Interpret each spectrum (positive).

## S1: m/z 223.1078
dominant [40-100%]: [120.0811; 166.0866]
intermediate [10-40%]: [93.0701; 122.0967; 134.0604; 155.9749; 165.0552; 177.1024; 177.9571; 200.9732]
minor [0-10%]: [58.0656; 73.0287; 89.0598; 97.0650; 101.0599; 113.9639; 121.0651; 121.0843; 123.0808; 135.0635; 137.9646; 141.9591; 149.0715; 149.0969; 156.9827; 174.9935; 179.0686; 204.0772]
Tentative: Glycyl-L-phenylalanine (C11H14N2O3, [M+H]+), NCC(=O)NC(Cc1ccccc1)C(=O)O, or a close isomer. Compound class: Carboxylic acids and derivatives. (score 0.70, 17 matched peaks). Retention time: 55 s.
Assigned peaks: 58.0656 C3H8N+; 93.0701 C7H9+; 101.0599 C5H9O2+; 120.0811 C8H10N+; 121.0651 C8H9O+; 122.0967 C8H12N+; 134.0604 C8H8NO+; 165.0552 C9H9O3+; 166.0866 C9H12NO2+; 177.1024 C10H13N2O+

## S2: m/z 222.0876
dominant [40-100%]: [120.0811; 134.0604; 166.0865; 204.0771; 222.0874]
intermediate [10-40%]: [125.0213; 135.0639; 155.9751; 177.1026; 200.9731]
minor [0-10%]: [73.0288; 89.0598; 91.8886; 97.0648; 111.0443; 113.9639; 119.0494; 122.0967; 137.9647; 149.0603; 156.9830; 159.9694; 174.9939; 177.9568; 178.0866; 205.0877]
Best ion formula, uncertain: C10H12N3O3+. Retention time: 57 s.
Assigned peaks: 73.0288 C3H5O2+; 89.0598 C4H9O2+; 97.0648 C6H9O+; 111.0443 C6H7O2+; 119.0494 C8H7O+; 120.0811 C8H10N+; 122.0967 C8H12N+; 125.0213 C4H3N3O2+•; 134.0604 C8H8NO+; 149.0603 C9H9O2+; 166.0865 C9H12NO2+; 204.0771 C10H10N3O2+; 222.0874 C10H12N3O3+ (precursor)

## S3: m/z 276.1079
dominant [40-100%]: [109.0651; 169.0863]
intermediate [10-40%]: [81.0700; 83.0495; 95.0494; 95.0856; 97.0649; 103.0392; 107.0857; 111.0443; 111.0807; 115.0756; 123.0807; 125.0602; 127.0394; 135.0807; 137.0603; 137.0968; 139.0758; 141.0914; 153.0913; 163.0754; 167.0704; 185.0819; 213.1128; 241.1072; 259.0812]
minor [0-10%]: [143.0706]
Composition C11H18NO7+; not identified further. Retention time: 82 s.
Assigned peaks: 81.0700 C6H9+; 83.0495 C5H7O+; 95.0494 C6H7O+; 95.0856 C7H11+; 97.0649 C6H9O+; 103.0392 C4H7O3+; 107.0857 C8H11+; 109.0651 C7H9O+; 111.0443 C6H7O2+; 111.0807 C7H11O+; 115.0756 C6H11O2+; 125.0602 C7H9O2+; 127.0394 C6H7O3+; 135.0807 C9H11O+; 137.0603 C8H9O2+; 139.0758 C8H11O2+; 141.0914 C8H13O2+; 143.0706 C7H11O3+; 153.0913 C9H13O2+; 163.0754 C10H11O2+; 167.0704 C9H11O3+; 169.0863 C9H13O3+; 185.0819 C9H13O4+; 259.0812 C11H15O7+

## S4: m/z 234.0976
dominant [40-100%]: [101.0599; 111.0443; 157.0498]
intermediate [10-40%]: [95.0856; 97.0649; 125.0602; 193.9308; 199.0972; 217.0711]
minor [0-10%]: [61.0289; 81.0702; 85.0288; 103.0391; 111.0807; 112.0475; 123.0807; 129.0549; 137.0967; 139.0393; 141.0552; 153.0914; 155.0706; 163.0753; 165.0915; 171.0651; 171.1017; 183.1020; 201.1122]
Ion C9H16NO6+, likely [M+NH4]+ of C9H12O6; structure open. Retention time: 106 s.
Assigned peaks: 61.0289 C2H5O2+; 81.0702 C6H9+; 85.0288 C4H5O2+; 95.0856 C7H11+; 97.0649 C6H9O+; 101.0599 C5H9O2+; 103.0391 C4H7O3+; 111.0443 C6H7O2+; 111.0807 C7H11O+; 125.0602 C7H9O2+; 129.0549 C6H9O3+; 139.0393 C7H7O3+; 141.0552 C7H9O3+; 155.0706 C8H11O3+; 157.0498 C7H9O4+; 171.0651 C8H11O4+; 217.0711 C9H13O6+

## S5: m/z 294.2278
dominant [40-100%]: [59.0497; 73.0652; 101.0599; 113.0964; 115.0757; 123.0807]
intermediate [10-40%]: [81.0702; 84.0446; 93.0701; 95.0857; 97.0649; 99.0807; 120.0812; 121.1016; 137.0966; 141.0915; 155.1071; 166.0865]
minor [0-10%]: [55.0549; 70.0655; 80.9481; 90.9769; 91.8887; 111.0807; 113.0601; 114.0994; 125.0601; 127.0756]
Composition C14H32NO5+; not identified further. Retention time: 106 s.
Assigned peaks: 55.0549 C4H7+; 59.0497 C3H7O+; 73.0652 C4H9O+; 81.0702 C6H9+; 93.0701 C7H9+; 95.0857 C7H11+; 97.0649 C6H9O+; 99.0807 C6H11O+; 101.0599 C5H9O2+; 111.0807 C7H11O+; 113.0601 C6H9O2+; 113.0964 C7H13O+; 115.0757 C6H11O2+; 125.0601 C7H9O2+; 127.0756 C7H11O2+; 141.0915 C8H13O2+; 155.1071 C9H15O2+

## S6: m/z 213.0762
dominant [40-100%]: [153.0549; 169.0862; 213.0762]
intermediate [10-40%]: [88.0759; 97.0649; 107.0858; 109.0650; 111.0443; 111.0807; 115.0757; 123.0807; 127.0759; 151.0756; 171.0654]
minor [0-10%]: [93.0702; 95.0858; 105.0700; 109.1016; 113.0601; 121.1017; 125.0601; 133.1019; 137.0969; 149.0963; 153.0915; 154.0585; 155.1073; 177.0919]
Ion C10H13O5+, likely [M+H]+ of C10H12O5; structure open. Retention time: 126 s.
Possible structures for C10H12O5 [M+H]+ (probability): Asperlin, CC(=O)OC1C=CC(=O)OC1C1OC1C 14%; none of these 86%
Assigned peaks: 93.0702 C7H9+; 95.0858 C7H11+; 97.0649 C6H9O+; 105.0700 C8H9+; 107.0858 C8H11+; 109.0650 C7H9O+; 111.0443 C6H7O2+; 111.0807 C7H11O+; 113.0601 C6H9O2+; 115.0757 C6H11O2+; 125.0601 C7H9O2+; 127.0759 C7H11O2+; 151.0756 C9H11O2+; 153.0549 C8H9O3+; 169.0862 C9H13O3+; 171.0654 C8H11O4+; 213.0762 C10H13O5+ (precursor)

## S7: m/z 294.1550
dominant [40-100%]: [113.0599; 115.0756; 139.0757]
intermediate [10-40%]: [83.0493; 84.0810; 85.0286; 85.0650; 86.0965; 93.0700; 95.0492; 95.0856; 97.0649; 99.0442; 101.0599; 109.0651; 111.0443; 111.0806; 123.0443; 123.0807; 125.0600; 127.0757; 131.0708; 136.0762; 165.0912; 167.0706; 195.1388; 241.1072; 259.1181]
Composition C12H24NO7+; not identified further. Retention time: 127 s.
Assigned peaks: 83.0493 C5H7O+; 85.0286 C4H5O2+; 85.0650 C5H9O+; 93.0700 C7H9+; 95.0492 C6H7O+; 95.0856 C7H11+; 97.0649 C6H9O+; 99.0442 C5H7O2+; 101.0599 C5H9O2+; 109.0651 C7H9O+; 111.0443 C6H7O2+; 111.0806 C7H11O+; 113.0599 C6H9O2+; 115.0756 C6H11O2+; 123.0443 C7H7O2+; 125.0600 C7H9O2+; 127.0757 C7H11O2+; 131.0708 C6H11O3+; 139.0757 C8H11O2+; 165.0912 C10H13O2+; 167.0706 C9H11O3+; 241.1072 C12H17O5+; 259.1181 C12H19O6+

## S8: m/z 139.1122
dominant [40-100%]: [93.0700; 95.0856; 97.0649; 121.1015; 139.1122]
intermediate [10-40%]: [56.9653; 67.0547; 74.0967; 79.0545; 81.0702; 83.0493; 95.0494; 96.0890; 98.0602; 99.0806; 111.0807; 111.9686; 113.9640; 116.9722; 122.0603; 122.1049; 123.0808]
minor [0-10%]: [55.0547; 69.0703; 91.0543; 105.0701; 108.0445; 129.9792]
Composition C9H15O+; not identified further. Retention time: 155 s.
Assigned peaks: 55.0547 C4H7+; 67.0547 C5H7+; 69.0703 C5H9+; 79.0545 C6H7+; 81.0702 C6H9+; 83.0493 C5H7O+; 91.0543 C7H7+; 93.0700 C7H9+; 95.0494 C6H7O+; 95.0856 C7H11+; 97.0649 C6H9O+; 99.0806 C6H11O+; 105.0701 C8H9+; 111.0807 C7H11O+; 139.1122 C9H15O+ (precursor)

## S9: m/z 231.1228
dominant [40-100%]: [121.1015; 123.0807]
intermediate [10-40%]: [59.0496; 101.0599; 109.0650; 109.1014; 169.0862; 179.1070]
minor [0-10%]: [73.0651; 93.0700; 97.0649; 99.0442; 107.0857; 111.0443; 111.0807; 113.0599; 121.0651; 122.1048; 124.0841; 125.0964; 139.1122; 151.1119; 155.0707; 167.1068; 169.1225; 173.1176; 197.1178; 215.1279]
Best ion formula, uncertain: C11H19O5+. Retention time: 158 s.
Assigned peaks: 59.0496 C3H7O+; 73.0651 C4H9O+; 93.0700 C7H9+; 97.0649 C6H9O+; 99.0442 C5H7O2+; 101.0599 C5H9O2+; 107.0857 C8H11+; 109.0650 C7H9O+; 109.1014 C8H13+; 111.0443 C6H7O2+; 111.0807 C7H11O+; 113.0599 C6H9O2+; 121.0651 C8H9O+; 125.0964 C8H13O+; 139.1122 C9H15O+; 151.1119 C10H15O+; 155.0707 C8H11O3+; 167.1068 C10H15O2+; 169.0862 C9H13O3+; 169.1225 C10H17O2+; 173.1176 C9H17O3+

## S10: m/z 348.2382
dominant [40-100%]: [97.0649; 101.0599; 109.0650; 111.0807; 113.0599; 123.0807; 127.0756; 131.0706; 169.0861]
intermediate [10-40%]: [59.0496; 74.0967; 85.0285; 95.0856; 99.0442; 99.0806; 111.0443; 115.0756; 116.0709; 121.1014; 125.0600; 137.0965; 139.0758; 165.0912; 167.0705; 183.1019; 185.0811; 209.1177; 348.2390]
Best ion formula, uncertain: C17H34NO6+. Retention time: 163 s.
Assigned peaks: 59.0496 C3H7O+; 85.0285 C4H5O2+; 95.0856 C7H11+; 97.0649 C6H9O+; 99.0442 C5H7O2+; 99.0806 C6H11O+; 101.0599 C5H9O2+; 109.0650 C7H9O+; 111.0443 C6H7O2+; 111.0807 C7H11O+; 113.0599 C6H9O2+; 115.0756 C6H11O2+; 125.0600 C7H9O2+; 127.0756 C7H11O2+; 131.0706 C6H11O3+; 139.0758 C8H11O2+; 165.0912 C10H13O2+; 167.0705 C9H11O3+; 169.0861 C9H13O3+; 183.1019 C10H15O3+; 185.0811 C9H13O4+; 348.2390 C17H34NO6+ (precursor)

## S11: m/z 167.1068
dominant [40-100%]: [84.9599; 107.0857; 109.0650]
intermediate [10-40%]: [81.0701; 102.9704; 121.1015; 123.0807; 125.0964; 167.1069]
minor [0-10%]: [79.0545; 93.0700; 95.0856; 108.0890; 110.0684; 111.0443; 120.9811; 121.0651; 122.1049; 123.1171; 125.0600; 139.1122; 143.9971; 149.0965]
Composition C10H15O2+; not identified further. Retention time: 165 s.
Assigned peaks: 79.0545 C6H7+; 81.0701 C6H9+; 93.0700 C7H9+; 95.0856 C7H11+; 107.0857 C8H11+; 109.0650 C7H9O+; 111.0443 C6H7O2+; 121.0651 C8H9O+; 123.1171 C9H15+; 125.0600 C7H9O2+; 125.0964 C8H13O+; 139.1122 C9H15O+; 149.0965 C10H13O+; 167.1069 C10H15O2+ (precursor)

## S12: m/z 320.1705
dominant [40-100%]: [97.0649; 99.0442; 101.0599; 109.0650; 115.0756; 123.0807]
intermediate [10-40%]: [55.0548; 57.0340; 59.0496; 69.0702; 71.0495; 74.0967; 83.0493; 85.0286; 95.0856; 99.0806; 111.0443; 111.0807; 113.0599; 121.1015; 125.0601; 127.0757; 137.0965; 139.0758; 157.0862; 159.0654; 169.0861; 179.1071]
Composition C14H26NO7+; not identified further. Retention time: 177 s.
Assigned peaks: 55.0548 C4H7+; 57.0340 C3H5O+; 59.0496 C3H7O+; 69.0702 C5H9+; 71.0495 C4H7O+; 83.0493 C5H7O+; 85.0286 C4H5O2+; 95.0856 C7H11+; 97.0649 C6H9O+; 99.0442 C5H7O2+; 99.0806 C6H11O+; 101.0599 C5H9O2+; 109.0650 C7H9O+; 111.0443 C6H7O2+; 111.0807 C7H11O+; 113.0599 C6H9O2+; 115.0756 C6H11O2+; 125.0601 C7H9O2+; 127.0757 C7H11O2+; 139.0758 C8H11O2+; 157.0862 C8H13O3+; 159.0654 C7H11O4+; 169.0861 C9H13O3+; 179.1071 C11H15O2+

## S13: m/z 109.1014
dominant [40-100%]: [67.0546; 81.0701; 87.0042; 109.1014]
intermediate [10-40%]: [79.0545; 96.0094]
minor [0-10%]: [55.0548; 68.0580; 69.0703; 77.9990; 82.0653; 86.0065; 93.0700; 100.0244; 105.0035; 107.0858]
Composition C8H13+; not identified further. Retention time: 180 s.
Assigned peaks: 55.0548 C4H7+; 67.0546 C5H7+; 69.0703 C5H9+; 79.0545 C6H7+; 81.0701 C6H9+; 93.0700 C7H9+; 109.1014 C8H13+ (precursor)

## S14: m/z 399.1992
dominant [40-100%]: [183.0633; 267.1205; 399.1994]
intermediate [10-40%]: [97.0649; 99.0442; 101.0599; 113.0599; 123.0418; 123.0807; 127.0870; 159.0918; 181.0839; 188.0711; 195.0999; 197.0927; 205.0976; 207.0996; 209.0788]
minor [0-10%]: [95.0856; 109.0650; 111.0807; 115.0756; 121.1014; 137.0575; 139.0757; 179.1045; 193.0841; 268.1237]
Ion C18H32NaO8+, likely [M+Na]+ of C18H32O8; structure open. Retention time: 182 s.
Assigned peaks: 95.0856 C7H11+; 97.0649 C6H9O+; 99.0442 C5H7O2+; 101.0599 C5H9O2+; 109.0650 C7H9O+; 111.0807 C7H11O+; 113.0599 C6H9O2+; 115.0756 C6H11O2+; 123.0418 C5H8NaO2+; 137.0575 C6H10NaO2+; 139.0757 C8H11O2+; 179.1045 C9H16NaO2+; 181.0839 C8H14NaO3+; 183.0633 C7H12NaO4+; 193.0841 C9H14NaO3+; 195.0999 C9H16NaO3+; 207.0996 C10H16NaO3+; 209.0788 C9H14NaO4+; 267.1205 C12H20NaO5+; 399.1994 C18H32NaO8+ (precursor)

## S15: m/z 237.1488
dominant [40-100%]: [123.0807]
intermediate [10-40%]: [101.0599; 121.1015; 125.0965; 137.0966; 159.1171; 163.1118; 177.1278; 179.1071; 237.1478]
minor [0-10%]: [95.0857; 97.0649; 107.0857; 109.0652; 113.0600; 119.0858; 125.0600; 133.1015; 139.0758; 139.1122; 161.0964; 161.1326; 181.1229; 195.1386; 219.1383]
Composition C14H21O3+; not identified further. Retention time: 206 s.
Possible structures for C14H20O3 [M+H]+ (probability): CC(=O)C=C(C)C12OOC(C=C1C)CC2(C)C 19%; CC(=O)C=C(C)C12OC1(C)C1OC1CC2(C)C 5%; none of these 76%
Assigned peaks: 95.0857 C7H11+; 97.0649 C6H9O+; 101.0599 C5H9O2+; 107.0857 C8H11+; 109.0652 C7H9O+; 113.0600 C6H9O2+; 119.0858 C9H11+; 125.0600 C7H9O2+; 125.0965 C8H13O+; 133.1015 C10H13+; 139.0758 C8H11O2+; 139.1122 C9H15O+; 159.1171 C12H15+; 161.0964 C11H13O+; 161.1326 C12H17+; 163.1118 C11H15O+; 177.1278 C12H17O+; 179.1071 C11H15O2+; 181.1229 C11H17O2+; 195.1386 C12H19O2+; 219.1383 C14H19O2+; 237.1478 C14H21O3+ (precursor)

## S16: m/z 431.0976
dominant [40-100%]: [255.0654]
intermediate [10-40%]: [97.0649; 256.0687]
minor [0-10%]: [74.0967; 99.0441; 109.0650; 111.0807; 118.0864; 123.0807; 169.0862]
Ion C21H19O10+, likely [M+H]+ of C21H18O10; structure open. Retention time: 207 s.
Assigned peaks: 97.0649 C6H9O+; 99.0441 C5H7O2+; 109.0650 C7H9O+; 111.0807 C7H11O+; 169.0862 C9H13O3+; 255.0654 C15H11O4+

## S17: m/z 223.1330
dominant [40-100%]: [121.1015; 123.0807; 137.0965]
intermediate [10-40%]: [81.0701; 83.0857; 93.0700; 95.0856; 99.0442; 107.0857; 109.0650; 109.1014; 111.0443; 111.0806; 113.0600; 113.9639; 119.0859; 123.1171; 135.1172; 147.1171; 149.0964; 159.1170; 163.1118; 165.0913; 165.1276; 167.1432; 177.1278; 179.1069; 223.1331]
Composition C13H19O3+; not identified further. Retention time: 212 s.
Assigned peaks: 81.0701 C6H9+; 83.0857 C6H11+; 93.0700 C7H9+; 95.0856 C7H11+; 99.0442 C5H7O2+; 107.0857 C8H11+; 109.0650 C7H9O+; 109.1014 C8H13+; 111.0443 C6H7O2+; 111.0806 C7H11O+; 113.0600 C6H9O2+; 119.0859 C9H11+; 123.1171 C9H15+; 135.1172 C10H15+; 147.1171 C11H15+; 149.0964 C10H13O+; 159.1170 C12H15+; 163.1118 C11H15O+; 165.0913 C10H13O2+; 165.1276 C11H17O+; 167.1432 C11H19O+; 177.1278 C12H17O+; 179.1069 C11H15O2+; 223.1331 C13H19O3+ (precursor)

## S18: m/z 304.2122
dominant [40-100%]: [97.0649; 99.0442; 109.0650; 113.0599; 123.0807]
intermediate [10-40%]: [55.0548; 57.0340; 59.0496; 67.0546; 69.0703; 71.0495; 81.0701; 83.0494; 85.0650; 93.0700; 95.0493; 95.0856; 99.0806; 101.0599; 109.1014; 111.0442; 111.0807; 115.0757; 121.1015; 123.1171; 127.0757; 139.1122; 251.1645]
Best ion formula, uncertain: C15H30NO5+. Retention time: 215 s.
Assigned peaks: 55.0548 C4H7+; 57.0340 C3H5O+; 59.0496 C3H7O+; 67.0546 C5H7+; 69.0703 C5H9+; 71.0495 C4H7O+; 81.0701 C6H9+; 83.0494 C5H7O+; 85.0650 C5H9O+; 93.0700 C7H9+; 95.0493 C6H7O+; 95.0856 C7H11+; 97.0649 C6H9O+; 99.0442 C5H7O2+; 99.0806 C6H11O+; 101.0599 C5H9O2+; 109.0650 C7H9O+; 109.1014 C8H13+; 111.0442 C6H7O2+; 111.0807 C7H11O+; 113.0599 C6H9O2+; 115.0757 C6H11O2+; 123.1171 C9H15+; 127.0757 C7H11O2+; 139.1122 C9H15O+; 251.1645 C15H23O3+

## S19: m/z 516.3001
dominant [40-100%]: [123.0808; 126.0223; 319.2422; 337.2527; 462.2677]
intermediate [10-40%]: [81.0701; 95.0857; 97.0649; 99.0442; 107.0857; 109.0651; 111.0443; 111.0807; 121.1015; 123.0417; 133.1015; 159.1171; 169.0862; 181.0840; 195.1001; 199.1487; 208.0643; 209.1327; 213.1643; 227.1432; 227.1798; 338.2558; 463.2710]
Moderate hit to Taurocholic acid, CC(CCC(O)=NCCS(=O)(=O)O)C1CCC2C3C(O)CC4CC(O)CCC4(C)C3CC(O)C12C; C26H45NO7S as [M+H]+. The formula is firmer than the structure. (Lipids and lipid-like molecules / Steroids and steroid derivatives). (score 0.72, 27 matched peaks). Retention time: 221 s.
Assigned peaks: 81.0701 C6H9+; 95.0857 C7H11+; 107.0857 C8H11+; 126.0223 C2H8NO3S+; 133.1015 C10H13+; 159.1171 C12H15+; 199.1487 C15H19+; 208.0643 C7H14NO4S+; 209.1327 C16H17+; 213.1643 C16H21+; 227.1432 C16H19O+; 227.1798 C17H23+; 319.2422 C24H31+; 337.2527 C24H33O+; 462.2677 C26H40NO4S+

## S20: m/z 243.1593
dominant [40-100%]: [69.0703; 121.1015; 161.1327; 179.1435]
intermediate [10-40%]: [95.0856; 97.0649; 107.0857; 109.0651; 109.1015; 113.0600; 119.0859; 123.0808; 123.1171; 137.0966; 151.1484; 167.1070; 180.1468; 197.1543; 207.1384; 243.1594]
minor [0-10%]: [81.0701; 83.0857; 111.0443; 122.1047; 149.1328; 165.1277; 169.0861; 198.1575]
Composition C13H23O4+; not identified further. Retention time: 225 s.
Assigned peaks: 69.0703 C5H9+; 81.0701 C6H9+; 83.0857 C6H11+; 95.0856 C7H11+; 97.0649 C6H9O+; 107.0857 C8H11+; 109.0651 C7H9O+; 109.1015 C8H13+; 111.0443 C6H7O2+; 113.0600 C6H9O2+; 119.0859 C9H11+; 123.1171 C9H15+; 149.1328 C11H17+; 151.1484 C11H19+; 161.1327 C12H17+; 165.1277 C11H17O+; 167.1070 C10H15O2+; 169.0861 C9H13O3+; 179.1435 C12H19O+; 197.1543 C12H21O2+; 207.1384 C13H19O2+; 243.1594 C13H23O4+ (precursor)

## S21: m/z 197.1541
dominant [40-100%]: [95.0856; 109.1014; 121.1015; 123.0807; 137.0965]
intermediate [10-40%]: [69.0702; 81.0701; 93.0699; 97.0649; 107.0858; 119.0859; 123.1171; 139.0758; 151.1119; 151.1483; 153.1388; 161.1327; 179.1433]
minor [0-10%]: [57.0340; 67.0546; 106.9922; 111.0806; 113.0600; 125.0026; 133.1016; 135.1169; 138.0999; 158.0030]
Composition C12H21O2+; not identified further. Retention time: 227 s.
Assigned peaks: 57.0340 C3H5O+; 67.0546 C5H7+; 69.0702 C5H9+; 81.0701 C6H9+; 93.0699 C7H9+; 95.0856 C7H11+; 97.0649 C6H9O+; 107.0858 C8H11+; 109.1014 C8H13+; 111.0806 C7H11O+; 113.0600 C6H9O2+; 119.0859 C9H11+; 123.1171 C9H15+; 133.1016 C10H13+; 135.1169 C10H15+; 139.0758 C8H11O2+; 151.1119 C10H15O+; 151.1483 C11H19+; 161.1327 C12H17+; 179.1433 C12H19O+

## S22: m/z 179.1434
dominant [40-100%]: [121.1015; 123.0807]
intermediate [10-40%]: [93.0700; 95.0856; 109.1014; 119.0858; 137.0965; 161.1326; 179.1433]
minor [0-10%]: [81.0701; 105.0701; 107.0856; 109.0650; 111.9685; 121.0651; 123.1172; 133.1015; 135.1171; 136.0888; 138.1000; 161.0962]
Composition C12H19O+; not identified further. Retention time: 227 s.
Assigned peaks: 81.0701 C6H9+; 93.0700 C7H9+; 95.0856 C7H11+; 105.0701 C8H9+; 107.0856 C8H11+; 109.0650 C7H9O+; 109.1014 C8H13+; 119.0858 C9H11+; 121.0651 C8H9O+; 123.1172 C9H15+; 133.1015 C10H13+; 135.1171 C10H15+; 161.1326 C12H17+; 179.1433 C12H19O+ (precursor)

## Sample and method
Source: Mus musculus
Mass spectrometer: Q Exactive
Material: feces
Treatment: mono-colonized with Paraprevotella clara
Title: Mono-Colonized GF Reporter Mice
Tags: Germ-free, Mouse
Accession: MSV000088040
